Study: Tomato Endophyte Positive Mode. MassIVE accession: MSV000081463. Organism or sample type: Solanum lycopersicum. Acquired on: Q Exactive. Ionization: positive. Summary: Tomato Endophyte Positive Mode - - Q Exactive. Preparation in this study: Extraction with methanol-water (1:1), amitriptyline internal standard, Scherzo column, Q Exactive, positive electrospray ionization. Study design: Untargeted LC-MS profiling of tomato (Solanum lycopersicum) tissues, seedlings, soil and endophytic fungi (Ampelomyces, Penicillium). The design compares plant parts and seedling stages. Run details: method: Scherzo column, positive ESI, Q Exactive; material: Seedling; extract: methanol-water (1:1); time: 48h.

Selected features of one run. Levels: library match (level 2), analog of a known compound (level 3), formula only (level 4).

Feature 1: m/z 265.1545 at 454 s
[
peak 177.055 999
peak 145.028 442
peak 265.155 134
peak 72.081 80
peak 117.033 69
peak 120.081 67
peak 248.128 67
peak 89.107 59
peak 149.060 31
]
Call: C14H20N2O3, seen as [M+H]+. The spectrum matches Feruloylputrescine, COc1cc(C=CC(=O)NCCCCN)ccc1O (MSI level 2). (Cinnamic acids and derivatives).
Peak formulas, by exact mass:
- 265.155 = C14H21N2O3+ (precursor)
- 248.128 = C14H18NO3+ (loss of NH3)
- 177.055 = C10H9O3+ feruloyl acylium
- 145.028 = C9H5O2+ (loss of C5H16N2O)
- 117.033 = C8H5O+ (loss of C6H16N2O2)
- 89.107 = C4H13N2+ (loss of C10H8O3)
- 72.081 = C4H10N+ (loss of C10H11NO3)

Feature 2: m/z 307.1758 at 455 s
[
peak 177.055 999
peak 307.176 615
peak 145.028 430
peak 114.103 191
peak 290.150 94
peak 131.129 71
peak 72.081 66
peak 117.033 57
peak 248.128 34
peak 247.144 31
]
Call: Feruloyl agmatine, C15H22N4O3, [M+H]+, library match (level 2). SMILES COc1cc(C=CC(=O)NCCCCN=C(N)N)ccc1O. Compound class: Phenylpropanoids and polyketides / Cinnamic acids and derivatives.
Peak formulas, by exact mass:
- 307.176 = C15H23N4O3+ (precursor)
- 177.055 = C10H9O3+ feruloyl acylium
- 145.028 = C9H5O2+ (loss of C6H18N4O)
- 131.129 = C5H15N4+ (loss of C10H8O3)
- 114.103 = C5H12N3+ (loss of C10H11NO3)
- 72.081 = C4H10N+

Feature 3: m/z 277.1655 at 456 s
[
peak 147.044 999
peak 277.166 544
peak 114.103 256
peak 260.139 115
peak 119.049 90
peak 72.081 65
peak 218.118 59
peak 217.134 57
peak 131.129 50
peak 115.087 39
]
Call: Neutral formula C14H20N4O2 ([M+H]+); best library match Coumaroyl agmatine, SMILES NC(N)=NCCCCNC(=O)C=Cc1ccc(O)cc1. Class: Phenylpropanoids and polyketides > Cinnamic acids and derivatives.
Peak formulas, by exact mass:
- 277.166 = C14H21N4O2+ (precursor)
- 260.139 = C14H18N3O2+ (loss of NH3)
- 218.118 = C13H16NO2+ (loss of CH5N3)
- 217.134 = C13H17N2O+ (loss of CH4N2O)
- 147.044 = C9H7O2+ coumaroyl acylium
- 131.129 = C5H15N4+ (loss of C9H6O2)
- 119.049 = C8H7O+ (loss of C6H14N4O)
- 115.087 = C5H11N2O+ (loss of C9H10N2O)
- 114.103 = C5H12N3+ (loss of C9H9NO2)
- 72.081 = C4H10N+

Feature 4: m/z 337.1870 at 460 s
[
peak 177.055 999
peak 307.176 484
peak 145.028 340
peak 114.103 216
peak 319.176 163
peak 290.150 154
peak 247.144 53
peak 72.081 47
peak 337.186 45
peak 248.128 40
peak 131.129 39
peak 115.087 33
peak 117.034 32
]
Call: Ion C16H25N4O4+, likely [M+H]+ of C16H24N4O4; structure open. Class: Cinnamic acids and derivatives.
Peak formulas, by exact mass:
- 337.186 = C16H25N4O4+ (precursor)
- 319.176 = C16H23N4O3+ (loss of H2O)
- 307.176 = C15H23N4O3+ (loss of CH2O)
- 290.150 = C15H20N3O3+ (loss of CH5NO)
- 248.128 = C14H18NO3+ (loss of C2H7N3O)
- 247.144 = C14H19N2O2+ (loss of C2H6N2O2)
- 177.055 = C10H9O3+ (loss of C6H16N4O)
- 145.028 = C9H5O2+ (loss of C7H20N4O2)
- 114.103 = C5H12N3+
- 72.081 = C4H10N+

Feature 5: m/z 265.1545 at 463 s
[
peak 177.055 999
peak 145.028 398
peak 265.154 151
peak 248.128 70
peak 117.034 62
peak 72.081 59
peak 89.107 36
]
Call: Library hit: Feruloylputrescine; C14H20N2O3; [M+H]+; COc1cc(C=CC(=O)NCCCCN)ccc1O. Compound class: Phenylpropanoids and polyketides > Cinnamic acids and derivatives.
Peak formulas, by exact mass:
- 265.154 = C14H21N2O3+ (precursor)
- 248.128 = C14H18NO3+ (loss of NH3)
- 177.055 = C10H9O3+ feruloyl acylium
- 145.028 = C9H5O2+ (loss of C5H16N2O)
- 117.034 = C8H5O+ (loss of C6H16N2O2)
- 89.107 = C4H13N2+ (loss of C10H8O3)
- 72.081 = C4H10N+ (loss of C10H11NO3)

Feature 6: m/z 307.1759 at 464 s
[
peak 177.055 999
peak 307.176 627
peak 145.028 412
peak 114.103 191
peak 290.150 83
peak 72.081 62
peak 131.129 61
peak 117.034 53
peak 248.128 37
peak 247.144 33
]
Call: Feruloyl agmatine, C15H22N4O3, [M+H]+, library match (level 2). SMILES COc1cc(C=CC(=O)NCCCCN=C(N)N)ccc1O. Class: Phenylpropanoids and polyketides / Cinnamic acids and derivatives.
Peak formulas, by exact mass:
- 307.176 = C15H23N4O3+ (precursor)
- 177.055 = C10H9O3+ feruloyl acylium
- 145.028 = C9H5O2+ (loss of C6H18N4O)
- 131.129 = C5H15N4+ (loss of C10H8O3)
- 114.103 = C5H12N3+ (loss of C10H11NO3)
- 72.081 = C4H10N+

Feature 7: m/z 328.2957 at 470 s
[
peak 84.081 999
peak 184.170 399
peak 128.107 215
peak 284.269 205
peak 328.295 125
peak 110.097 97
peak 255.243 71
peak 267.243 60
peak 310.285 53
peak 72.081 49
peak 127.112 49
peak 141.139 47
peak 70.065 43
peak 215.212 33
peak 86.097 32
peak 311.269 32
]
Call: Ion C18H38N3O2+, likely [M+H]+ of C18H37N3O2; structure open.
Peak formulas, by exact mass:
- 328.295 = C18H38N3O2+ (precursor)
- 310.285 = C18H36N3O+ (loss of H2O)
- 284.269 = C16H34N3O+ (loss of C2H4O)
- 267.243 = C16H31N2O+ (loss of C2H7NO)
- 255.243 = C15H31N2O+ (loss of C3H7NO)
- 184.170 = C11H22NO+ (loss of C7H16N2O)
- 141.139 = C8H17N2+ (loss of C10H21NO2)
- 128.107 = C7H14NO+
- 127.112 = C8H15O+
- 110.097 = C7H12N+
- 84.081 = C5H10N+
- 72.081 = C4H10N+
- 70.065 = C4H8N+

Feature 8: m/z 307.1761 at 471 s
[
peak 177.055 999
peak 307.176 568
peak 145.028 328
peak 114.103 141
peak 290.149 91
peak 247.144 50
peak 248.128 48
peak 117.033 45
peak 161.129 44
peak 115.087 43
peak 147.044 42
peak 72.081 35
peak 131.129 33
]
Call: Feruloyl agmatine, C15H22N4O3, [M+H]+, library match (level 2). SMILES COc1cc(C=CC(=O)NCCCCN=C(N)N)ccc1O. Compound class: Phenylpropanoids and polyketides / Cinnamic acids and derivatives.
Peak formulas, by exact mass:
- 307.176 = C15H23N4O3+ (precursor)
- 177.055 = C10H9O3+ feruloyl acylium
- 145.028 = C9H5O2+ (loss of C6H18N4O)
- 131.129 = C5H15N4+ (loss of C10H8O3)
- 114.103 = C5H12N3+ (loss of C10H11NO3)
- 72.081 = C4H10N+

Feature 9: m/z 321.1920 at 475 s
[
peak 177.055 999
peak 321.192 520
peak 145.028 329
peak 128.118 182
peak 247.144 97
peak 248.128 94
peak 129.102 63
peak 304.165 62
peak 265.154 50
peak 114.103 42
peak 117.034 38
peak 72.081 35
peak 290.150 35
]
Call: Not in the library, but it fragments like Feruloyl agmatine (COc1cc(C=CC(=O)NCCCCN=C(N)N)ccc1O) offset by +14.0157 = +CH2. (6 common, 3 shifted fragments) Ion C16H25N4O3+, neutral C16H24N4O3. The scaffold is a hypothesis.
Peak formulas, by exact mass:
- 321.192 = C16H25N4O3+ (precursor)
- 304.165 = C16H22N3O3+ (loss of NH3)
- 290.150 = C15H20N3O3+ (loss of CH5N)
- 248.128 = C14H18NO3+ (loss of C2H7N3)
- 247.144 = C14H19N2O2+ (loss of C2H6N2O)
- 177.055 = C10H9O3+ (loss of C6H16N4)
- 145.028 = C9H5O2+ (loss of C7H20N4O)
- 129.102 = C6H13N2O+ (loss of C10H12N2O2)
- 128.118 = C6H14N3+ (loss of C10H11NO3)
- 117.034 = C8H5O+
- 114.103 = C5H12N3+

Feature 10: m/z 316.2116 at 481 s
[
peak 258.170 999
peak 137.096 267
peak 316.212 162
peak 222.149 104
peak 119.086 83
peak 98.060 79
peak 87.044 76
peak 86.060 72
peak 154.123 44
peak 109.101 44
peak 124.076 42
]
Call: Tentative composition C16H30NO5+.
Peak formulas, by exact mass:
- 316.212 = C16H30NO5+ (precursor)
- 258.170 = C13H24NO4+ (loss of C3H6O)
- 222.149 = C13H20NO2+ (loss of C3H10O3)
- 154.123 = C9H16NO+ (loss of C7H14O4)
- 137.096 = C9H13O+ (loss of C7H17NO4)
- 124.076 = C7H10NO+ (loss of C9H20O4)
- 119.086 = C9H11+ (loss of C7H19NO5)
- 109.101 = C8H13+
- 98.060 = C5H8NO+
- 87.044 = C4H7O2+
- 86.060 = C4H8NO+

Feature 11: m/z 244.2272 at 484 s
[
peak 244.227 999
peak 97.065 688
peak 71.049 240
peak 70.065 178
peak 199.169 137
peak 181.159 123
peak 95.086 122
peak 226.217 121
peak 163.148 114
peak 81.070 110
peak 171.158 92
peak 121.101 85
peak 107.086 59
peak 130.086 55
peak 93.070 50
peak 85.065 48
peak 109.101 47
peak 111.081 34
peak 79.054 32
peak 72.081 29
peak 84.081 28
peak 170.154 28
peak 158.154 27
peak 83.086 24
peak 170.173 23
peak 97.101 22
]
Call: Ion formula C14H30NO2+; adduct and structure open.
Peak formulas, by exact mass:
- 244.227 = C14H30NO2+ (precursor)
- 226.217 = C14H28NO+ (loss of H2O)
- 199.169 = C12H23O2+ (loss of C2H7N)
- 181.159 = C12H21O+ (loss of C2H9NO)
- 170.154 = C10H20NO+ (loss of C4H10O)
- 163.148 = C12H19+ (loss of C2H11NO2)
- 130.086 = C6H12NO2+ (loss of C8H18)
- 121.101 = C9H13+ (loss of C5H17NO2)
- 111.081 = C7H11O+ (loss of C7H19NO)
- 109.101 = C8H13+ (loss of C6H17NO2)
- 107.086 = C8H11+ (loss of C6H19NO2)
- 97.065 = C6H9O+ (loss of C8H21NO)
- 95.086 = C7H11+ (loss of C7H19NO2)
- 93.070 = C7H9+ (loss of C7H21NO2)
- 85.065 = C5H9O+ (loss of C9H21NO)
- 84.081 = C5H10N+ (loss of C9H20O2)
- 81.070 = C6H9+ (loss of C8H21NO2)
- 79.054 = C6H7+ (loss of C8H23NO2)
- 72.081 = C4H10N+ (loss of C10H20O2)
- 71.049 = C4H7O+ (loss of C10H23NO)
- 70.065 = C4H8N+ (loss of C10H22O2)

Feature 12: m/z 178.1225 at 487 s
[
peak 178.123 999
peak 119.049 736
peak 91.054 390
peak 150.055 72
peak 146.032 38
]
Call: Ion formula C11H16NO+; adduct and structure open.
Peak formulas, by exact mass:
- 178.123 = C11H16NO+ (precursor)
- 119.049 = C8H7O+ (loss of C3H9N)
- 91.054 = C7H7+ (loss of C4H9NO)
Structure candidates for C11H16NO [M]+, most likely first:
- [(E)-2-(4-hydroxyphenyl)ethenyl]-trimethylazanium, C[N+](C)(C)C=Cc1ccc(O)cc1 (0.12)
- trimethyl(phenacyl)azanium, C[N+](C)(C)CC(=O)c1ccccc1 (0.10)
- trimethyl-(4-methylbenzoyl)azanium, Cc1ccc(C(=O)[N+](C)(C)C)cc1 (0.06)
- (2-formylphenyl)methyl-trimethylazanium, C[N+](C)(C)Cc1ccccc1C=O (0.05)
- other (0.67)

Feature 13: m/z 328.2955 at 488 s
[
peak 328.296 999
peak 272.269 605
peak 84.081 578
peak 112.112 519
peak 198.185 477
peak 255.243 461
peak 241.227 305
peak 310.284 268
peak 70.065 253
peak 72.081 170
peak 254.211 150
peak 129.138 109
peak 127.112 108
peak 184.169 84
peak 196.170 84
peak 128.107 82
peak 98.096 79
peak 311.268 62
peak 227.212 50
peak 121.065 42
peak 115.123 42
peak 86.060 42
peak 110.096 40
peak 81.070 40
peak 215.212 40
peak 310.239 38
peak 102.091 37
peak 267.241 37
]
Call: Tentative composition C18H38N3O2+.
Peak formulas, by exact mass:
- 328.296 = C18H38N3O2+ (precursor)
- 310.284 = C18H36N3O+ (loss of H2O)
- 272.269 = C15H34N3O+ (loss of C3H4O)
- 255.243 = C15H31N2O+ (loss of C3H7NO)
- 254.211 = C15H28NO2+ (loss of C3H10N2)
- 241.227 = C14H29N2O+ (loss of C4H9NO)
- 227.212 = C13H27N2O+ (loss of C5H11NO)
- 215.212 = C12H27N2O+ (loss of C6H11NO)
- 198.185 = C12H24NO+ (loss of C6H14N2O)
- 196.170 = C12H22NO+ (loss of C6H16N2O)
- 184.169 = C11H22NO+ (loss of C7H16N2O)
- 129.138 = C7H17N2+ (loss of C11H21NO2)
- 128.107 = C7H14NO+
- 127.112 = C8H15O+
- 121.065 = C8H9O+
- 115.123 = C6H15N2+
- 112.112 = C7H14N+
- 110.096 = C7H12N+
- 102.091 = C5H12NO+
- 98.096 = C6H12N+
- 86.060 = C4H8NO+
- 84.081 = C5H10N+
- 81.070 = C6H9+
- 72.081 = C4H10N+
- 70.065 = C4H8N+

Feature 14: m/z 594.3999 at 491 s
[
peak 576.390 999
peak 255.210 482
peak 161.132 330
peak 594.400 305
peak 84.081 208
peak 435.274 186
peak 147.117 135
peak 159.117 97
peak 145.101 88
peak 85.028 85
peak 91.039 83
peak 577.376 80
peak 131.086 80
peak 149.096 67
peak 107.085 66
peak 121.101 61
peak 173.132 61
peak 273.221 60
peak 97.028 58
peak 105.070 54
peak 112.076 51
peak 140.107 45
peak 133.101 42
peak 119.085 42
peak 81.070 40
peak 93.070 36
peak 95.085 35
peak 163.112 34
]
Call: Ion C33H56NO8+, likely [M+H]+ of C33H55NO8; structure open. Class: Steroids and steroid derivatives.
Peak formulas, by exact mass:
- 594.400 = C33H56NO8+ (precursor)
- 576.390 = C33H54NO7+ (loss of H2O)
- 435.274 = C25H39O6+ (loss of C8H17NO2)
- 273.221 = C19H29O+
- 255.210 = C19H27+
- 173.132 = C13H17+
- 161.132 = C12H17+
- 159.117 = C12H15+
- 149.096 = C10H13O+
- 147.117 = C11H15+
- 145.101 = C11H13+
- 140.107 = C8H14NO+
- 133.101 = C10H13+
- 131.086 = C10H11+
- 121.101 = C9H13+
- 119.085 = C9H11+
- 112.076 = C6H10NO+
- 107.085 = C8H11+
- 105.070 = C8H9+
- 97.028 = C5H5O2+
- 91.039 = C3H7O3+
- 85.028 = C4H5O2+
- 84.081 = C5H10N+
Structure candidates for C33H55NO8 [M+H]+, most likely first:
- CC1CNC2(OC3CC4C5CCC6CC(OC7OC(CO)C(O)C(O)C7O)CCC6(C)C5CCC4(C)C3C2C)C(O)C1 (in silico) (0.12)
- other (0.88)

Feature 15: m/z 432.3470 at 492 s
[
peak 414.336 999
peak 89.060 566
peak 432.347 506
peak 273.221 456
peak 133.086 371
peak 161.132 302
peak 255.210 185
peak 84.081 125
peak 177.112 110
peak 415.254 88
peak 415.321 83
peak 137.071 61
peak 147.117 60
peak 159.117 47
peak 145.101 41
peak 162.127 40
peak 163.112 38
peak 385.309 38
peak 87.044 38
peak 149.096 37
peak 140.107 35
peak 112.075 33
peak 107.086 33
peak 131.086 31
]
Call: Ion C27H46NO3+, likely [M+H]+ of C27H45NO3; structure open. Class: Steroids and steroid derivatives.
Peak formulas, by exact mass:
- 432.347 = C27H46NO3+ (precursor)
- 415.321 = C27H43O3+ (loss of NH3)
- 414.336 = C27H44NO2+ (loss of H2O)
- 273.221 = C19H29O+ (loss of C8H17NO2)
- 255.210 = C19H27+ (loss of C8H19NO3)
- 162.127 = C11H16N+
- 161.132 = C12H17+
- 159.117 = C12H15+
- 147.117 = C11H15+
- 145.101 = C11H13+
- 84.081 = C5H10N+

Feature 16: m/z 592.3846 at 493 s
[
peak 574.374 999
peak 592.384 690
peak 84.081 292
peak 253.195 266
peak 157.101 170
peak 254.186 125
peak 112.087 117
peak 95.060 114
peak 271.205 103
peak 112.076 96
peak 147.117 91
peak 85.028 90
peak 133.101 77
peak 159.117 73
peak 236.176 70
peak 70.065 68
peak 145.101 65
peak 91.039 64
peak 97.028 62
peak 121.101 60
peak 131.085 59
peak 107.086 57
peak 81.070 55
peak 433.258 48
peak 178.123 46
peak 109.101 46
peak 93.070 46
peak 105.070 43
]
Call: Ion C33H54NO8+, likely [M+H]+ of C33H53NO8; structure open. Class: Steroids and steroid derivatives.
Peak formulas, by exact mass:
- 592.384 = C33H54NO8+ (precursor)
- 574.374 = C33H52NO7+ (loss of H2O)
- 433.258 = C25H37O6+ (loss of C8H17NO2)
- 271.205 = C19H27O+
- 253.195 = C19H25+
- 178.123 = C11H16NO+
- 159.117 = C12H15+
- 157.101 = C12H13+
- 147.117 = C11H15+
- 145.101 = C11H13+
- 133.101 = C10H13+
- 131.085 = C10H11+
- 121.101 = C9H13+
- 112.076 = C6H10NO+
- 109.101 = C8H13+
- 107.086 = C8H11+
- 105.070 = C8H9+
- 97.028 = C5H5O2+
- 93.070 = C7H9+
- 91.039 = C3H7O3+
- 85.028 = C4H5O2+
- 84.081 = C5H10N+
- 81.070 = C6H9+
- 70.065 = C4H8N+
Structure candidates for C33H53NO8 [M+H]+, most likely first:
- CC1CNC2(OC3CC4C5CC=C6CC(OC7OC(CO)C(O)C(O)C7O)CCC6(C)C5CCC4(C)C3C2C)C(O)C1 (in silico) (0.15)
- other (0.85)

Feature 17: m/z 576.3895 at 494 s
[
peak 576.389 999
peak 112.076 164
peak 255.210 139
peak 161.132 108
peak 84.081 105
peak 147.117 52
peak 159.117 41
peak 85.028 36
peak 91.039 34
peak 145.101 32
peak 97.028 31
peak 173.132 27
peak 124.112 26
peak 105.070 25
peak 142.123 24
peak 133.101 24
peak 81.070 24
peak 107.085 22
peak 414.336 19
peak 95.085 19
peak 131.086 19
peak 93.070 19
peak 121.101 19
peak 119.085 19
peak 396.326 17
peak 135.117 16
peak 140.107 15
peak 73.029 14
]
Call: Tentative composition C33H54NO7+.
Peak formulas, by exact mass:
- 576.389 = C33H54NO7+ (precursor)
- 414.336 = C27H44NO2+ (loss of C6H10O5)
- 396.326 = C27H42NO+ (loss of C6H12O6)
- 255.210 = C19H27+
- 173.132 = C13H17+
- 161.132 = C12H17+
- 159.117 = C12H15+
- 147.117 = C11H15+
- 145.101 = C11H13+
- 142.123 = C8H16NO+
- 140.107 = C8H14NO+
- 135.117 = C10H15+
- 133.101 = C10H13+
- 131.086 = C10H11+
- 124.112 = C8H14N+
- 121.101 = C9H13+
- 119.085 = C9H11+
- 112.076 = C6H10NO+
- 107.085 = C8H11+
- 105.070 = C8H9+
- 97.028 = C5H5O2+
- 95.085 = C7H11+
- 93.070 = C7H9+
- 91.039 = C3H7O3+
- 85.028 = C4H5O2+
- 84.081 = C5H10N+
- 81.070 = C6H9+
- 73.029 = C3H5O2+

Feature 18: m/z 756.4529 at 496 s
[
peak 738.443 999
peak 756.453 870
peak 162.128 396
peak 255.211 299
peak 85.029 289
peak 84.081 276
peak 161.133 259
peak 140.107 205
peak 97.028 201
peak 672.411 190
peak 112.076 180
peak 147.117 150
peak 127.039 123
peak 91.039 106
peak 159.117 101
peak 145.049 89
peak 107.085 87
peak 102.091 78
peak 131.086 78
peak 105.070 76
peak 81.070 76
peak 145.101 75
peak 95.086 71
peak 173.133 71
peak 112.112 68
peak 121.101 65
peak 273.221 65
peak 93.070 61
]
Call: Ion C39H66NO13+, likely [M+H]+ of C39H65NO13; structure open. Class: Steroids and steroid derivatives.
Peak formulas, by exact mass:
- 756.453 = C39H66NO13+ (precursor)
- 738.443 = C39H64NO12+ (loss of H2O)
- 672.411 = C38H58NO9+ (loss of CH8O4)
- 273.221 = C19H29O+
- 255.211 = C19H27+
- 173.133 = C13H17+
- 162.128 = C11H16N+
- 161.133 = C12H17+
- 159.117 = C12H15+
- 147.117 = C11H15+
- 145.101 = C11H13+
- 145.049 = C6H9O4+
- 140.107 = C8H14NO+
- 131.086 = C10H11+
- 127.039 = C6H7O3+
- 121.101 = C9H13+
- 112.112 = C7H14N+
- 112.076 = C6H10NO+
- 107.085 = C8H11+
- 105.070 = C8H9+
- 102.091 = C5H12NO+
- 97.028 = C5H5O2+
- 95.086 = C7H11+
- 93.070 = C7H9+
- 91.039 = C3H7O3+
- 85.029 = C4H5O2+
- 84.081 = C5H10N+
- 81.070 = C6H9+
Structure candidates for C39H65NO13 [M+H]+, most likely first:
- CC1CNC2(OC3CC4C5CCC6CC(OC7OC(CO)C(OC8OC(CO)C(O)C(O)C8O)C(O)C7O)CCC6(C)C5CCC4(C)C3C2C)C(O)C1 (in silico) (0.07)
- CC1CNC2(OC3CC4C5CCC6CC(OC7OC(CO)C(O)C(O)C7OC7OC(CO)C(O)C(O)C7O)CCC6(C)C5CCC4(C)C3C2C)C(O)C1 (in silico) (0.06)
- other (0.87)

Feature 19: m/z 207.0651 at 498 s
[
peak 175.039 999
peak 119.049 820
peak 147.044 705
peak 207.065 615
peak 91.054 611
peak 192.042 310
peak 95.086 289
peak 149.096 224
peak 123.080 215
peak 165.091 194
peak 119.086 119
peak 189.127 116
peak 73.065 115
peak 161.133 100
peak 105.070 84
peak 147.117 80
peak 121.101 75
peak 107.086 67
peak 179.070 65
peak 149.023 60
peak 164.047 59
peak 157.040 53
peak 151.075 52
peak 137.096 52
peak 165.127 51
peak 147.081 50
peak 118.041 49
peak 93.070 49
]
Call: Ion formula C11H11O4+; adduct and structure open. Class: Cinnamic acids and derivatives.
Peak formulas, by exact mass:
- 207.065 = C11H11O4+ (precursor)
- 192.042 = C10H8O4+•
- 179.070 = C10H11O3+ (loss of CO)
- 175.039 = C10H7O3+ (loss of CH4O)
- 151.075 = C9H11O2+ (loss of C2O2)
- 149.023 = C8H5O3+ (loss of C3H6O)
- 147.044 = C9H7O2+ (loss of C2H4O2)
- 123.080 = C8H11O+ (loss of C3O3)
- 119.086 = C9H11+ (loss of C2O4)
- 119.049 = C8H7O+ (loss of C3H4O3)
- 107.086 = C8H11+ (loss of C3O4)
- 105.070 = C8H9+ (loss of C3H2O4)
- 93.070 = C7H9+ (loss of C4H2O4)
- 91.054 = C7H7+ (loss of C4H4O4)

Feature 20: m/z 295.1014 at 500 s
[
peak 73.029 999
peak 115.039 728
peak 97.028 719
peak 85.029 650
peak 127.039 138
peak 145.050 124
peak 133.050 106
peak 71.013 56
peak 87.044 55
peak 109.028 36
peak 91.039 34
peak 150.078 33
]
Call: Ion formula C11H19O9+; adduct and structure open.
Peak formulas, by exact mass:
- 145.050 = C6H9O4+ (loss of C5H10O5)
- 133.050 = C5H9O4+ (loss of C6H10O5)
- 127.039 = C6H7O3+ (loss of C5H12O6)
- 115.039 = C5H7O3+ (loss of C6H12O6)
- 97.028 = C5H5O2+ (loss of C6H14O7)
- 87.044 = C4H7O2+
- 85.029 = C4H5O2+
- 73.029 = C3H5O2+
- 71.013 = C3H3O2+
